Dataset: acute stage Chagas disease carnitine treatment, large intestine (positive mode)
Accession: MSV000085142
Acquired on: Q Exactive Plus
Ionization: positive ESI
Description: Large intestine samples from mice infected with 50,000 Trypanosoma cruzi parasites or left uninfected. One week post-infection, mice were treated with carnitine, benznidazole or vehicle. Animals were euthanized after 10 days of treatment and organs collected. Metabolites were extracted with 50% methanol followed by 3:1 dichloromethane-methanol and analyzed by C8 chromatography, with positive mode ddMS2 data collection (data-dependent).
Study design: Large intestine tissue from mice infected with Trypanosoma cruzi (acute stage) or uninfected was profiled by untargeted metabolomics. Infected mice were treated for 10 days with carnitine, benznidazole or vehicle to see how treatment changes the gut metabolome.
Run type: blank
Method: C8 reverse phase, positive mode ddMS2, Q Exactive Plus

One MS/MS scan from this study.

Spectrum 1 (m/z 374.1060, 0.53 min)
strong (>30%): 374.1044 [C13H21NNaO10+ (precursor)] 356.0951 [C13H19NNaO9+ (H2O lost)]
medium (5-30%): 316.1013 [C11H19NNaO8+ (C2H2O2 lost)] 314.0829 296.0731 182.0443 [C8H8NO4+] 95.0859 [C7H11+] 81.0702 [C6H9+] 70.9590 57.0706 [C4H9+]
Call: Ion C13H21NNaO10+, likely [M+Na]+ of C13H21NO10; structure open. Estimated probability 0.94.
Candidates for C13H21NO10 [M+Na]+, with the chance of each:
- 0.09 N-Acetyl-9-O-acetylneuraminic acid, CC(=O)NC1C(O)CC(O)(C(=O)O)OC1C(O)C(O)COC(C)=O
- 0.09 CC(=O)NC1C(OC(C)=O)CC(O)(C(=O)O)OC1C(O)C(O)CO
- 0.05 CC(=O)N(C(C)=O)C1C(O)CC(O)(C(=O)O)OC1C(O)C(O)CO
- 0.03 7-O-Acetyl-N-acetylneuraminic acid, CC(=O)NC1C(O)CC(O)(C(=O)O)OC1C(OC(C)=O)C(O)CO
- 0.03 CC(=O)NC1C(O)CC(O)(C(=O)O)OC1C(O)C(CO)OC(C)=O
- 0.71 none of these
